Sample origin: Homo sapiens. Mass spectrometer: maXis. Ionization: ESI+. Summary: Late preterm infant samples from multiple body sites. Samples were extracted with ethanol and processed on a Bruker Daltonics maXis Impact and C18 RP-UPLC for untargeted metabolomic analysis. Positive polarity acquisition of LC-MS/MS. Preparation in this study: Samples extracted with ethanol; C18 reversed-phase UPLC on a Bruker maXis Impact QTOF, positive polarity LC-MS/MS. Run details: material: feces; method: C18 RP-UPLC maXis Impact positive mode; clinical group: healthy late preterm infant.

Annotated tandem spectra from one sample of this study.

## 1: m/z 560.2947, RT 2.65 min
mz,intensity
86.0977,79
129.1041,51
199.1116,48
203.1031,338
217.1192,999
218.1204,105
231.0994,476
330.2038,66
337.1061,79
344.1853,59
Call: Likely formula C24H41N5O10 ([M+H]+, ion C24H42N5O10+). Likely class: Polypeptides.
Annotated peaks: 86.0977 = C5H12N+; 129.1041 = C6H13N2O+; 203.1031 = C8H15N2O4+; 217.1192 = C9H17N2O4+; 231.0994 = C9H15N2O5+; 344.1853 = C15H26N3O6+
Candidates for C24H41N5O10 [M+H]+, with the chance of each: 12% CCC(C)C(NC(=O)C(CCC(=O)O)NC(=O)C(N)C(C)O)C(=O)N1CCCC1C(=O)NC(C(=O)O)C(C)O (in silico); 7% CC(C)CC(NC(=O)C(CCC(=O)O)NC(=O)C(N)C(C)O)C(=O)N1CCCC1C(=O)NC(C(=O)O)C(C)O (in silico); 81% none of these

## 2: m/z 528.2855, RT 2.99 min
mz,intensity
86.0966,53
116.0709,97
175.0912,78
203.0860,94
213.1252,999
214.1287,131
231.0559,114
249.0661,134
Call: Likely formula C24H41N5O6S ([M+H]+, ion C24H42N5O6S+). Likely class: Polypeptides.
Annotated peaks: 86.0966 = C5H12N+; 116.0709 = C5H10NO2+; 175.0912 = C7H15N2OS+; 213.1252 = C10H17N2O3+
Candidates for C24H41N5O6S [M+H]+, with the chance of each: 7% CCC(C)C(NC(=O)C(CCSC)NC(=O)C(C)N)C(=O)N1CCCC1C(=O)N1CCCC1C(=O)O (in silico); 5% CSCCC(NC(=O)C(C)N)C(=O)NC(CC(C)C)C(=O)N1CCCC1C(=O)N1CCCC1C(=O)O (in silico); 88% none of these

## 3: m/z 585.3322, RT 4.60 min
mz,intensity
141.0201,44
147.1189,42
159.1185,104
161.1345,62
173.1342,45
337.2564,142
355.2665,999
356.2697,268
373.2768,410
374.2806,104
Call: Likely formula C30H48O11 ([M+H]+, ion C30H49O11+). Likely class: Steroids and steroid derivatives.
Annotated peaks: 141.0201 = C6H5O4+; 147.1189 = C11H15+; 159.1185 = C12H15+; 161.1345 = C12H17+; 173.1342 = C13H17+; 355.2665 = C24H35O2+; 373.2768 = C24H37O3+
Candidates for C30H48O11 [M+H]+, with the chance of each: 8% hyocholate 6-O-(beta-glucuronate), CC(CCC(=O)O)C1CCC2C3C(O)C(OC4OC(C(=O)O)C(O)C(O)C4O)C4CC(O)CCC4(C)C3CCC12C; 6% CC(CCC(=O)O)C1CCC2C3C(OC4OC(C(=O)O)C(O)C(O)C4O)C(O)C4CC(O)CCC4(C)C3CCC12C; 86% none of these

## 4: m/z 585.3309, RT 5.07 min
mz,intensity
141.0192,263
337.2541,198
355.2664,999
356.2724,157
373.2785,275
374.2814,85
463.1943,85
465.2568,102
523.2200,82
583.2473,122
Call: Composition C30H49O11+; not identified further. Likely class: Steroids and steroid derivatives.
Annotated peaks: 141.0192 = C6H5O4+; 355.2664 = C24H35O2+; 373.2785 = C24H37O3+; 465.2568 = C25H37O8+
Candidates for C30H48O11 [M+H]+, with the chance of each: 8% hyocholate 6-O-(beta-glucuronate), CC(CCC(=O)O)C1CCC2C3C(O)C(OC4OC(C(=O)O)C(O)C(O)C4O)C4CC(O)CCC4(C)C3CCC12C; 6% CC(CCC(=O)O)C1CCC2C3C(OC4OC(C(=O)O)C(O)C(O)C4O)C(O)C4CC(O)CCC4(C)C3CCC12C; 86% none of these

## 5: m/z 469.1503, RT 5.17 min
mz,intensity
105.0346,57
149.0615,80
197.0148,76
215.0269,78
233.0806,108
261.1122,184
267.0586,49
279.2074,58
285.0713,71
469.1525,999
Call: Likely formula C23H26O9 ([M+Na]+, ion C23H26NaO9+). Likely class: Benzene and substituted derivatives. Another ion of the same compound would help confirm this.
Annotated peaks: 105.0346 = C7H5O+; 149.0615 = C9H9O2+; 469.1525 = C23H26NaO9+ (precursor)
